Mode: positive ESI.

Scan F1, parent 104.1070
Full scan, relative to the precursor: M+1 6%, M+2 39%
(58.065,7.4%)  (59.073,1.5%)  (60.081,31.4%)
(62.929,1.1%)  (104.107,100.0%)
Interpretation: The ion is C5H14NO+. Likely class: Organonitrogen compounds. Possibly formed in the source. Confidence 1.00. It comes off at 8.6 min. Energy setting: 57.
Peak assignments: 104.107 C5H14NO+ precursor; 60.081 C3H10N+; 58.065 C3H8N+

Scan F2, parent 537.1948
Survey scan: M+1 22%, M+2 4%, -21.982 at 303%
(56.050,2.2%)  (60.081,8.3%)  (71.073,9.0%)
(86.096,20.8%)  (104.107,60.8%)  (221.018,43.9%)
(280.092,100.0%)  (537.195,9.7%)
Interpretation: The ion is C16H40N2NaO12P2+. Likely class: Glycerophospholipids. Confidence 0.97. It comes off at 8.6 min. Energy setting: 57.
Peak assignments: 537.195 C16H40N2NaO12P2+ precursor; 280.092 C8H20NNaO6P+; 104.107 C5H14NO+; 86.096 C5H12N+; 60.081 C3H10N+

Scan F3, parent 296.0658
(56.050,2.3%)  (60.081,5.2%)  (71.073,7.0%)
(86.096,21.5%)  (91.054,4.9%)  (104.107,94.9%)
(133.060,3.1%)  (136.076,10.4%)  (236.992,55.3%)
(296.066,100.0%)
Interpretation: Best structure, with high confidence: Glycero-3-phosphocholine, C[N+](C)(C)CCOP(=O)([O-])OCC(O)CO (C8H20NO6P, [M+K]+). Likely class: Glycerophospholipids. Confidence 0.94. It comes off at 8.6 min. Energy setting: 57.
Possible structures for C8H20NO6P [M+K]+ (probability): 0.94 Glycero-3-phosphocholine, C[N+](C)(C)CCOP(=O)([O-])OCC(O)CO; 0.06 not listed
Peak assignments: 296.066 C8H20KNO6P+ precursor; 236.992 C5H11KO6P+ from *CCOP(=O)([O-])OCC(O)CO; 136.076 C8H10NO+; 104.107 C5H14NO+ choline; 91.054 C7H7+; 86.096 C5H12N+; 60.081 C3H10N+ protonated trimethylamine

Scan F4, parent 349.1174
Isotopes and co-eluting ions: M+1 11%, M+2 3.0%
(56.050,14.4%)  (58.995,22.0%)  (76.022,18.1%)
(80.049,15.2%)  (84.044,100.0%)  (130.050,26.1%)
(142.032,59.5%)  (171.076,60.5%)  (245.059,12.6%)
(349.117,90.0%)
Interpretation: Ion C12H21N4O6S+, likely [M+H]+ of C12H20N4O6S; structure open. Likely class: Carboxylic acids and derivatives. Confidence 0.91. It comes off at 8.7 min. Energy setting: 57.
Peak assignments: 349.117 C12H21N4O6S+ precursor; 245.059 C9H13N2O4S+; 171.076 C7H11N2O3+; 142.032 C6H8NOS+; 130.050 C5H8NO3+; 84.044 C4H6NO+; 80.049 C5H6N+; 76.022 C2H6NS+; 58.995 C2H3S+; 56.050 C3H6N+

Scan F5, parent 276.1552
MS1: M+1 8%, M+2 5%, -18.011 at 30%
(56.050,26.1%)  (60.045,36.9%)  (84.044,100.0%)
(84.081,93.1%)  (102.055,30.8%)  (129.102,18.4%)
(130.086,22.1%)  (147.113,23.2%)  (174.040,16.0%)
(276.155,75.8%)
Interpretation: Ion C11H22N3O5+, likely [M+H]+ of C11H21N3O5; structure open. Likely class: Carboxylic acids and derivatives. Confidence 0.84. It comes off at 8.7 min. Energy setting: 57.
Possible structures for C11H21N3O5 [M+H]+ (probability): 0.34 gamma-Glutamyllysine, NCCCCC(NC(=O)CCC(N)C(=O)O)C(=O)O; 0.18 lysylglutamic acid, NCCCCC(N)C(=O)NC(CCC(=O)O)C(=O)O; 0.05 H-Glu-Lys-OH, NCCCCC(NC(=O)C(N)CCC(=O)O)C(=O)O; 0.03 NC(CCCCNC(=O)CCC(N)C(=O)O)C(=O)O; 0.40 not listed
Peak assignments: 276.155 C11H22N3O5+ precursor; 174.040 C6H8NO5+; 147.113 C6H15N2O2+; 130.086 C6H12NO2+; 129.102 C6H13N2O+; 102.055 C4H8NO2+; 84.081 C5H10N+; 84.044 C4H6NO+; 60.045 C2H6NO+; 56.050 C3H6N+

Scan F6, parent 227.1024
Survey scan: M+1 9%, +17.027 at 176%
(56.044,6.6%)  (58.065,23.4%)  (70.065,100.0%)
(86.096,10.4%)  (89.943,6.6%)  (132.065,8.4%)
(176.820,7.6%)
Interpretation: The ion is C10H15N2O4+. Confidence 0.98. It comes off at 8.7 min. Energy setting: 57.
Peak assignments: 132.065 C5H10NO3+; 86.096 C5H12N+; 70.065 C4H8N+; 58.065 C3H8N+

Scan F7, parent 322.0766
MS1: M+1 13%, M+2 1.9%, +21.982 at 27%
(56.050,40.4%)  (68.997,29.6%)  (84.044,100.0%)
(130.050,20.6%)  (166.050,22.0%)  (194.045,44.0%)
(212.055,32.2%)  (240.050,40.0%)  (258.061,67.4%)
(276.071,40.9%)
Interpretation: Ion C11H16NO10+, likely [M+H]+ of C11H15NO10; structure open. Likely class: Carboxylic acids and derivatives. Confidence 0.98. It comes off at 8.7 min. Energy setting: 57.
Possible structures for C11H15NO10 [M+H]+ (probability): 0.37 O=C(O)CCC(NC(=O)CC(O)(CC(=O)O)C(=O)O)C(=O)O; 0.11 O=C(O)CCC(NC(=O)C(O)(CC(=O)O)CC(=O)O)C(=O)O; 0.06 NC(CCC(=O)O)C(=O)OC(CC(=O)O)(CC(=O)O)C(=O)O; 0.46 not listed
Peak assignments: 276.071 C10H14NO8+; 258.061 C10H12NO7+; 240.050 C10H10NO6+; 212.055 C9H10NO5+; 194.045 C9H8NO4+; 166.050 C8H8NO3+; 130.050 C5H8NO3+; 84.044 C4H6NO+; 68.997 C3HO2+; 56.050 C3H6N+

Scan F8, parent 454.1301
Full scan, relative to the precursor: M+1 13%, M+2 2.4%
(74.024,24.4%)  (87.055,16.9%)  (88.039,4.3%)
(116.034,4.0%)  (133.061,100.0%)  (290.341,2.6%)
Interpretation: Formula C15H23N3O13 ([M+H]+), rings plus double bonds: 6. No structure assigned. It comes off at 8.7 min. Energy setting: 57.
Peak assignments: 133.061 C4H9N2O3+; 88.039 C3H6NO2+; 87.055 C3H7N2O+; 74.024 C2H4NO2+

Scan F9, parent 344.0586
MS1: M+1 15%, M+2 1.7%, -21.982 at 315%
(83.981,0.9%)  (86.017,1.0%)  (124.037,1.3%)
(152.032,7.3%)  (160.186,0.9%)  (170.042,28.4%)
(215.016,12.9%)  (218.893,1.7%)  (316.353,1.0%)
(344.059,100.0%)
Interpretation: Ion C11H15NNaO10+, likely [M+Na]+ of C11H15NO10; structure open. Likely class: Carboxylic acids and derivatives. Confidence 0.95. It comes off at 8.7 min. Energy setting: 57.
Possible structures for C11H15NO10 [M+Na]+ (probability): 0.16 O=C(O)CCC(NC(=O)CC(O)(CC(=O)O)C(=O)O)C(=O)O; 0.05 O=C(O)CCC(NC(=O)C(O)(CC(=O)O)CC(=O)O)C(=O)O; 0.05 NC(CCC(=O)OC(CC(=O)O)(CC(=O)O)C(=O)O)C(=O)O; 0.04 NC(CCC(=O)O)C(=O)OC(CC(=O)O)(CC(=O)O)C(=O)O; 0.70 not listed
Peak assignments: 344.059 C11H15NNaO10+ precursor; 215.016 C6H8NaO7+; 170.042 C5H9NNaO4+; 152.032 C5H7NNaO3+; 124.037 C4H7NNaO2+

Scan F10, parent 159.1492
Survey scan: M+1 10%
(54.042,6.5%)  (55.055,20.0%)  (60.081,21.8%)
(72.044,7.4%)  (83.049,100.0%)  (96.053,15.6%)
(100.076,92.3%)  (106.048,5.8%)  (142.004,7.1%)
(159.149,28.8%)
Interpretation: The ion is C8H19N2O+. Confidence 1.00. It comes off at 8.8 min. Energy setting: 57.
Possible structures for C8H19N2O [M]+ (probability): 0.07 (5-amino-5-oxopentyl)-trimethylazanium, C[N+](C)(C)CCCCC(N)=O; 0.04 (5-amino-5-oxopentan-2-yl)-trimethylazanium, CC(CCC(N)=O)[N+](C)(C)C; 0.03 CC(CC(N)=O)C[N+](C)(C)C (in silico); 0.86 not listed
Peak assignments: 159.149 C8H19N2O+ precursor; 100.076 C5H10NO+; 83.049 C5H7O+; 72.044 C3H6NO+; 60.081 C3H10N+; 55.055 C4H7+

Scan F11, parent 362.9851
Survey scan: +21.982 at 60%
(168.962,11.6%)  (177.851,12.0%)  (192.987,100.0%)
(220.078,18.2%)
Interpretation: The ion is C6H14NaO12P2+. Confidence 0.92. It comes off at 8.8 min. Energy setting: 57.
Peak assignments: 192.987 C3H7NaO6P+; 168.962 C2HO9+

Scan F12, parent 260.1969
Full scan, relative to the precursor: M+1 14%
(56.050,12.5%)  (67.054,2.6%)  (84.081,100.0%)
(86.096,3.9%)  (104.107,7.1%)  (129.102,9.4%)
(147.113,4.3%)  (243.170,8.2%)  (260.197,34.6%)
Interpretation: Putatively H-Lys-Leu-OH (C12H25N3O3, [M+H]+): CC(C)CC(NC(=O)C(N)CCCCN)C(=O)O Regioisomers cannot be ruled out by MS2. Class: Carboxylic acids and derivatives. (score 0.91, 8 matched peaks). It comes off at 8.8 min. Energy setting: 57.
Peak assignments: 260.197 C12H26N3O3+ precursor; 243.170 C12H23N2O3+; 147.113 C6H15N2O2+; 129.102 C6H13N2O+; 86.096 C5H12N+; 84.081 C5H10N+; 67.054 C5H7+; 56.050 C3H6N+

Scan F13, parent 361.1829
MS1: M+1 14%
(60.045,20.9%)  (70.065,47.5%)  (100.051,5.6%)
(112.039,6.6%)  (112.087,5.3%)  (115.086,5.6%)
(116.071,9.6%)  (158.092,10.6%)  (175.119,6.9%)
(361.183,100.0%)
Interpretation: Ion C13H25N6O6+, likely [M+H]+ of C13H24N6O6; structure open. Likely class: Polypeptides. Confidence 0.96. It comes off at 8.8 min. Energy setting: 57.
Peak assignments: 361.183 C13H25N6O6+ precursor; 175.119 C6H15N4O2+; 158.092 C6H12N3O2+; 116.071 C5H10NO2+; 115.086 C5H11N2O+; 112.087 C5H10N3+; 112.039 C5H6NO2+; 100.051 C3H6N3O+; 70.065 C4H8N+; 60.045 C2H6NO+

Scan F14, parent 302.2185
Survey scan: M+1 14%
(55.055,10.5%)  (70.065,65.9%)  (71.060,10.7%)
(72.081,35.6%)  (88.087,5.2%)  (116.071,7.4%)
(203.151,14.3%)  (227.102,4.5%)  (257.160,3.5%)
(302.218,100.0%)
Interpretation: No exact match. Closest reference: Valylarginine, CC(C)C(N)C(=O)NC(CCCN=C(N)N)C(=O)O ([M+H]+ 274.1874), shifted by +28.0313 (+C2H4). Ion C13H28N5O3+, neutral C13H27N5O3. The formula is firmer than the structure. It comes off at 8.8 min. Energy setting: 57.
Peak assignments: 302.218 C13H28N5O3+ precursor; 257.160 C11H21N4O3+; 203.151 C8H19N4O2+; 116.071 C5H10NO2+; 88.087 C3H10N3+; 72.081 C4H10N+; 70.065 C4H8N+; 55.055 C4H7+

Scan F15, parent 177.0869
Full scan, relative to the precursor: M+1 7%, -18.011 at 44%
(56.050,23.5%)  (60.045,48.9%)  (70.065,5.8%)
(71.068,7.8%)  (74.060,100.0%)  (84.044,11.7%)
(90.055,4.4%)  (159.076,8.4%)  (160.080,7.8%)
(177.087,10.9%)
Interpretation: Ion C6H13N2O4+, likely [M+H]+ of C6H12N2O4; structure open. Likely class: Carboxylic acids and derivatives. Confidence 0.98. It comes off at 8.8 min. Energy setting: 57.
Possible structures for C6H12N2O4 [M+H]+ (probability): 0.59 H-ser-ala-oh, CC(NC(=O)C(N)CO)C(=O)O; 0.41 not listed
Peak assignments: 177.087 C6H13N2O4+ precursor; 159.076 C6H11N2O3+; 90.055 C3H8NO2+; 84.044 C4H6NO+; 74.060 C3H8NO+; 70.065 C4H8N+; 60.045 C2H6NO+; 56.050 C3H6N+

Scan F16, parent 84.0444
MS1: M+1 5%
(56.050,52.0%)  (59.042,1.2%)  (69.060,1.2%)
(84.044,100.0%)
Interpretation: The ion is C4H6NO+. Possibly formed in the source. Confidence 0.96. It comes off at 8.8 min. Energy setting: 57.
Peak assignments: 84.044 C4H6NO+ precursor; 56.050 C3H6N+

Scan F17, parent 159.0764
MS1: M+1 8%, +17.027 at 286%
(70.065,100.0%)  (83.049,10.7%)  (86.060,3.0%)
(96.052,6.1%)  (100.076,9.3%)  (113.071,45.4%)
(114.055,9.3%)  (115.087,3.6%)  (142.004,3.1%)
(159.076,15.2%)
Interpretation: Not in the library, but it fragments like Citrulline (NC(=O)NCCCC(N)C(=O)O) offset by -17.0265 = -H3N. Ion formula C6H11N2O3+. Suggests ammonia lost, in the source or from an ammonium adduct. The link is tentative. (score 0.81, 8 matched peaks). It comes off at 8.8 min. Energy setting: 57.
Peak assignments: 159.076 C6H11N2O3+ precursor; 115.087 C5H11N2O+; 114.055 C5H8NO2+; 113.071 C5H9N2O+; 86.060 C4H8NO+; 70.065 C4H8N+

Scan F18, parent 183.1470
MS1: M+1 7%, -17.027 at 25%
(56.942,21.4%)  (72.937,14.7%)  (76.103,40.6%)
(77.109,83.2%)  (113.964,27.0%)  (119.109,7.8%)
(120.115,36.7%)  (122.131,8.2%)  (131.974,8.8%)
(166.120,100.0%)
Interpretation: Unassigned. It comes off at 8.8 min. Energy setting: 57.

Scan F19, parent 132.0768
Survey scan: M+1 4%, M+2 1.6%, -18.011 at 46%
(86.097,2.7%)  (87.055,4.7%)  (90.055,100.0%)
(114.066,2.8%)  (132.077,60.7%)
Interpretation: Neutral formula C4H9N3O2 ([M+H]+); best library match Creatine, SMILES CN(CC(=O)O)C(=N)N. Class: Organic acids and derivatives / Carboxylic acids and derivatives. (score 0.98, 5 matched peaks). It comes off at 8.8 min. Energy setting: 57.
Peak assignments: 132.077 C4H10N3O2+ precursor; 114.066 C4H8N3O+; 90.055 C3H8NO2+; 87.055 C3H7N2O+

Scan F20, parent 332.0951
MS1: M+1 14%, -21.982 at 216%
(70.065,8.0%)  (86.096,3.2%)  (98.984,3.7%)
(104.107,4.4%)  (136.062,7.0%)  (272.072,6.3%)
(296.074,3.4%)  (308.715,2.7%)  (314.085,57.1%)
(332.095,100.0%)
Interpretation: Ion C11H19NNaO9+, likely [M+Na]+ of C11H19NO9; structure open. Likely class: Organooxygen compounds. Confidence 0.98. It comes off at 8.9 min. Energy setting: 57.
Possible structures for C11H19NO9 [M+Na]+ (probability): 0.30 N-acetylneuraminate, CC(=O)NC1C(O)CC(O)(C(=O)O)OC1C(O)C(O)CO; 0.21 Aceneuramic acid, CC(=O)NC(C(O)CC(=O)C(=O)O)C(O)C(O)C(O)CO; 0.03 CC(=O)NC1CC(O)(C(=O)O)OC(C(O)C(O)CO)C1O; 0.46 not listed
Peak assignments: 332.095 C11H19NNaO9+ precursor; 314.085 C11H17NNaO8+; 104.107 C5H14NO+; 86.096 C5H12N+; 70.065 C4H8N+

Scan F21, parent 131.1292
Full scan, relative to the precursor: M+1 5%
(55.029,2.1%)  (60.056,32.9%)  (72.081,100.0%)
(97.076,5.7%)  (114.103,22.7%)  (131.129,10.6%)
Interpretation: Best structure, with high confidence: Agmatine, N=C(N)NCCCCN (C5H14N4, [M+H]+). Likely class: Organonitrogen compounds. Confidence 0.95. It comes off at 8.9 min. Energy setting: 57.
Possible structures for C5H14N4 [M+H]+ (probability): 0.95 Agmatine, N=C(N)NCCCCN; 0.05 not listed
Peak assignments: 131.129 C5H15N4+ precursor; 114.103 C5H12N3+; 72.081 C4H10N+ from *CCCCN

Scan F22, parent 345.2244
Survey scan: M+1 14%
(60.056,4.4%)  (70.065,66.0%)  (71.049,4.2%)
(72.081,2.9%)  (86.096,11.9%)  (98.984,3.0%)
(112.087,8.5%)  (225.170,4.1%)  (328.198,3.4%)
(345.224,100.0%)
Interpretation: Ion C14H29N6O4+, likely [M+H]+ of C14H28N6O4; structure open. Confidence 0.94. It comes off at 9.0 min. Energy setting: 57.
Peak assignments: 345.224 C14H29N6O4+ precursor; 328.198 C14H26N5O4+; 225.170 C11H21N4O+; 112.087 C5H10N3+; 86.096 C5H12N+; 72.081 C4H10N+; 71.049 C4H7O+; 70.065 C4H8N+

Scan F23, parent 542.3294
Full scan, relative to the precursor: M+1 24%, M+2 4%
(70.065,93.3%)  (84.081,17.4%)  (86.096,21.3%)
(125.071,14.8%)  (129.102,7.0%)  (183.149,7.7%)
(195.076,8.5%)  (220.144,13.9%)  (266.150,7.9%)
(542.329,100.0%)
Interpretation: Ion C24H44N7O7+, likely [M+H]+ of C24H43N7O7; structure open. Likely class: Polypeptides. Confidence 0.96. It comes off at 9.0 min. Energy setting: 57.
Possible structures for C24H43N7O7 [M+H]+ (probability): 0.15 CC(C)CC(NC(=O)C1CCCN1C(=O)C(N)CC(N)=O)C(=O)NC(C)C(=O)NC(CCCCN)C(=O)O (in silico); 0.85 not listed
Peak assignments: 542.329 C24H44N7O7+ precursor; 266.150 C13H20N3O3+; 220.144 C12H18N3O+; 195.076 C9H11N2O3+; 183.149 C10H19N2O+; 129.102 C6H13N2O+; 125.071 C6H9N2O+; 86.096 C5H12N+; 84.081 C5H10N+; 70.065 C4H8N+

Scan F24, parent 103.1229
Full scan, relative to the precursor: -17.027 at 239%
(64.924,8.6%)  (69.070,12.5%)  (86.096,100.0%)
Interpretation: Ion C5H15N2+, likely [M+H]+ of C5H14N2; structure open. Likely class: Organonitrogen compounds. Confidence 0.95. It comes off at 9.0 min. Energy setting: 57.
Possible structures for C5H14N2 [M+H]+ (probability): 0.32 Cadaverine, NCCCCCN; 0.12 N'-methyl-N'-propan-2-ylmethanediamine, CC(C)N(C)CN; 0.09 3-methylbutane-1,1-diamine, CC(C)CC(N)N; 0.06 Dimethylaminopropylamine, CN(C)CCCN; 0.41 not listed
Peak assignments: 86.096 C5H12N+

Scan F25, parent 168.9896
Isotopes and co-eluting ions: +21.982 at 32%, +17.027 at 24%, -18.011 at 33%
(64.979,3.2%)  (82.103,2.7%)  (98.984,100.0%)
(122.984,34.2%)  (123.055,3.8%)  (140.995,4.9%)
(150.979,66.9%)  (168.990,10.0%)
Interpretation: Ion C3H6O6P+, likely [M+H]+ of C3H5O6P; structure open. Confidence 0.98. It comes off at 9.2 min. Energy setting: 57.
Possible structures for C3H5O6P [M+H]+ (probability): 0.30 Phosphoenolpyruvate, C=C(OP(=O)(O)O)C(=O)O; 0.06 O=CC(C=O)OP(=O)(O)O (in silico); 0.04 O=C(CO)C(=O)P(=O)(O)O (in silico); 0.04 Phosphonopyruvate, O=C(O)C(=O)CP(=O)(O)O; 0.56 not listed
Peak assignments: 168.990 C3H6O6P+ precursor; 150.979 C3H4O5P+; 140.995 C2H6O5P+; 122.984 C2H4O4P+; 98.984 H4O4P+

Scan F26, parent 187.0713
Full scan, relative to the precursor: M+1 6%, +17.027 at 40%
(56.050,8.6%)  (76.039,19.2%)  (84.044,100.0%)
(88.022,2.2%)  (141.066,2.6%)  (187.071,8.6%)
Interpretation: The ion is C7H11N2O4+. Likely class: Carboxylic acids and derivatives. Confidence 1.00. It comes off at 9.2 min. Energy setting: 57.
Peak assignments: 187.071 C7H11N2O4+ precursor; 84.044 C4H6NO+; 76.039 C2H6NO2+; 56.050 C3H6N+

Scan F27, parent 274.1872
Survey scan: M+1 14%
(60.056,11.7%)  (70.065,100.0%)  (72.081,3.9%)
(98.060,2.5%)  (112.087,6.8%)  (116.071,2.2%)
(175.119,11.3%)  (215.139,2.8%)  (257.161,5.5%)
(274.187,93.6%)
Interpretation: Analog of 2-(2-amino-5-carbamimidamidopentanamido)-3-methylpentanoic acid (CCC(C)C(NC(=O)C(N)CCCN=C(N)N)C(=O)O); mass difference -14.0157, -CH2. Ion C11H24N5O3+, neutral C11H23N5O3. Suggests one CH2 fewer (demethylated form or lower homolog). The scaffold is a hypothesis. It comes off at 9.2 min. Energy setting: 57.
Peak assignments: 274.187 C11H24N5O3+ precursor; 257.161 C11H21N4O3+; 215.139 C10H19N2O3+; 175.119 C6H15N4O2+; 116.071 C5H10NO2+; 112.087 C5H10N3+; 98.060 C5H8NO+; 72.081 C4H10N+; 70.065 C4H8N+

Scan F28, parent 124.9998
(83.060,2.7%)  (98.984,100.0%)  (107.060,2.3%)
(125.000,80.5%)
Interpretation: The ion is C2H6O4P+. Possibly formed in the source. Confidence 0.99. It comes off at 9.2 min. Energy setting: 57.
Peak assignments: 125.000 C2H6O4P+ precursor; 98.984 H4O4P+

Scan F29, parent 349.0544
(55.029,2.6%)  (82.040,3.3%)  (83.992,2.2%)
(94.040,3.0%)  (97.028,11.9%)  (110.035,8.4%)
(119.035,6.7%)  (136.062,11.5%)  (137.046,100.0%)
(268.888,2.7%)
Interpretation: [M+H]+ of Inosine-5'-monophosphate (C10H13N4O8P); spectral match. O=c1[nH]cnc2c1ncn2C1OC(COP(=O)(O)O)C(O)C1O Isomers are not excluded. Belongs to Purine nucleotides. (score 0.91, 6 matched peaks). It comes off at 9.2 min. Energy setting: 57.
Peak assignments: 137.046 C5H5N4O+ from *n1cnc2c(=O)[nH]cnc21; 119.035 C5H3N4+; 110.035 C4H4N3O+; 97.028 C5H5O2+; 94.040 C4H4N3+; 82.040 C3H4N3+

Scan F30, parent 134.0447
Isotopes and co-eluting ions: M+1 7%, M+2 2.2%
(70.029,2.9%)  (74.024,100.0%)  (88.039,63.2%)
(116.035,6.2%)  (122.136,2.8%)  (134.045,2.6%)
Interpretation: The ion is C4H8NO4+. Likely class: Carboxylic acids and derivatives. Confidence 1.00. It comes off at 9.2 min. Energy setting: 57.
Peak assignments: 134.045 C4H8NO4+ precursor; 116.035 C4H6NO3+; 88.039 C3H6NO2+; 74.024 C2H4NO2+

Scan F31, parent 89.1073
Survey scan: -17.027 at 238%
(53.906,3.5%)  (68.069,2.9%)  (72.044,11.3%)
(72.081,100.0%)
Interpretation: Ion C4H13N2+, likely [M+H]+ of C4H12N2; structure open. Likely class: Organonitrogen compounds. Confidence 0.95. It comes off at 9.3 min. Energy setting: 57.
Possible structures for C4H12N2 [M+H]+ (probability): 0.14 Putrescine, NCCCCN; 0.05 1,1-Dimethylethylenediamine, CN(C)CCN; 0.04 N-Ethylethylenediamine, CCNCCN; 0.04 3-aminopropyl(methanidyl)azanium, [CH2-][NH2+]CCCN; 0.73 not listed
Peak assignments: 72.081 C4H10N+

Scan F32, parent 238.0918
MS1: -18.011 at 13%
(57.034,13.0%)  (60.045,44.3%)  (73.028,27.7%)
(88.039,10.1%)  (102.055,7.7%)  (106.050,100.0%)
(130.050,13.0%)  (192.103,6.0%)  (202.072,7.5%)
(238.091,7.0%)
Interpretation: The ion is C8H16NO7+. Likely class: Carboxylic acids and derivatives. Confidence 1.00. It comes off at 9.3 min. Energy setting: 57.
Peak assignments: 238.091 C8H16NO7+ precursor; 202.072 C8H12NO5+; 130.050 C5H8NO3+; 106.050 C3H8NO3+; 102.055 C4H8NO2+; 88.039 C3H6NO2+; 73.028 C3H5O2+; 60.045 C2H6NO+; 57.034 C3H5O+

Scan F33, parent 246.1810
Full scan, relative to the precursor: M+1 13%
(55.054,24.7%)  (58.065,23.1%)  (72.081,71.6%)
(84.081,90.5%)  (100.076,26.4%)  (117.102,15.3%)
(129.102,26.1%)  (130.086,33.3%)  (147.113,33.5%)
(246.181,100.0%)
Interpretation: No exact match. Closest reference: Lysyl-Isoleucine, CCC(C)C(NC(=O)C(N)CCCCN)C(=O)O ([M+H]+ 260.1969), shifted by -14.0157 (-CH2). Ion C11H24N3O3+, neutral C11H23N3O3. The scaffold is a hypothesis. It comes off at 9.3 min. Energy setting: 57.
Peak assignments: 246.181 C11H24N3O3+ precursor; 147.113 C6H15N2O2+; 130.086 C6H12NO2+; 129.102 C6H13N2O+; 100.076 C5H10NO+; 84.081 C5H10N+; 72.081 C4H10N+; 58.065 C3H8N+; 55.054 C4H7+

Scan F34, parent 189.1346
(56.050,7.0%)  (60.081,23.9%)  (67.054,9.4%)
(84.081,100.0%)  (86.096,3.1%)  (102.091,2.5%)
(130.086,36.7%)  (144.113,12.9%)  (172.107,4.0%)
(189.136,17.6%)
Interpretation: Formula C7H16N4O2, ion [M+H]+. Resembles Homoarginine (N=C(N)NCCCCC(N)C(=O)O) but not peak for peak; possibly an isomer. Compound class: Organic acids and derivatives / Carboxylic acids and derivatives. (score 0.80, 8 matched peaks). It comes off at 9.4 min. Energy setting: 57.
Peak assignments: 189.136 C7H17N4O2+ precursor; 172.107 C7H14N3O2+; 144.113 C6H14N3O+; 130.086 C6H12NO2+; 86.096 C5H12N+; 84.081 C5H10N+; 67.054 C5H7+; 56.050 C3H6N+

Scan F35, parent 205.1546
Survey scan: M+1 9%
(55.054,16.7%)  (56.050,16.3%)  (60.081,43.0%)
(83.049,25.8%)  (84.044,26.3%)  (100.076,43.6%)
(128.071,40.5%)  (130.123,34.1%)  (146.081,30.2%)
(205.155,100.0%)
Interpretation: The ion is C9H21N2O3+. Likely class: Carboxylic acids and derivatives. Confidence 1.00. It comes off at 9.4 min. Energy setting: 57.
Possible structures for C9H21N2O3 [M]+ (probability): 0.30 3-Hydroxy-N6,N6,N6-trimethyl-lysine, C[N+](C)(C)CCCC(O)C(N)C(=O)O; 0.70 not listed
Peak assignments: 205.155 C9H21N2O3+ precursor; 146.081 C6H12NO3+; 130.123 C7H16NO+; 128.071 C6H10NO2+; 100.076 C5H10NO+; 84.044 C4H6NO+; 83.049 C5H7O+; 60.081 C3H10N+; 56.050 C3H6N+; 55.054 C4H7+

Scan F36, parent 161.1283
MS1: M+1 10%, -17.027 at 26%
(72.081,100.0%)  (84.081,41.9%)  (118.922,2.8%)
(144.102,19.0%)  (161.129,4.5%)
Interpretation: The ion is C7H17N2O2+. Likely class: Carboxylic acids and derivatives. Confidence 1.00. It comes off at 9.4 min. Energy setting: 57.
Peak assignments: 161.129 C7H17N2O2+ precursor; 144.102 C7H14NO2+; 84.081 C5H10N+; 72.081 C4H10N+

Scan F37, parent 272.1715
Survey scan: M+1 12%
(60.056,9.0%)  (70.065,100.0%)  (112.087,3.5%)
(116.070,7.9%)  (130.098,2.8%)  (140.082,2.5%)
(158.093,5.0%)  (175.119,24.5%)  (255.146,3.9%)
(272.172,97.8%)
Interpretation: Ion C11H22N5O3+, likely [M+H]+ of C11H21N5O3; structure open. Likely class: Carboxylic acids and derivatives. Confidence 0.99. It comes off at 9.4 min. Energy setting: 57.
Possible structures for C11H21N5O3 [M+H]+ (probability): 0.40 NC(N)=NCCCC(N)C(=O)N1CCCC1C(=O)O; 0.07 Prolylarginine, N=C(N)NCCCC(NC(=O)C1CCCN1)C(=O)O; 0.53 not listed
Peak assignments: 272.172 C11H22N5O3+ precursor; 175.119 C6H15N4O2+; 158.093 C6H12N3O2+; 116.070 C5H10NO2+; 70.065 C4H8N+

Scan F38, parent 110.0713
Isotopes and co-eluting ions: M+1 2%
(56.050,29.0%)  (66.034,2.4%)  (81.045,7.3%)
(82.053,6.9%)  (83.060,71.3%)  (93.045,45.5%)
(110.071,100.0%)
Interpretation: The ion is C5H8N3+. Possibly formed in the source. Confidence 1.00. It comes off at 9.4 min. Energy setting: 57.
Peak assignments: 110.071 C5H8N3+ precursor; 93.045 C5H5N2+; 83.060 C4H7N2+; 81.045 C4H5N2+; 56.050 C3H6N+

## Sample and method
Species: Homo sapiens
Acquired on: Thermo Q Exactive HF hybrid Orbitrap
Study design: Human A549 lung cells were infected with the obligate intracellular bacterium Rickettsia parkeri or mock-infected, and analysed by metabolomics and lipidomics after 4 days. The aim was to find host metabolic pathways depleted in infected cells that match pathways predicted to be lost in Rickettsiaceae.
Sample: time: 4 days; strain: A549; treatment: mock infection (DMEM only); material: A549 cells; genotype: Human
Project: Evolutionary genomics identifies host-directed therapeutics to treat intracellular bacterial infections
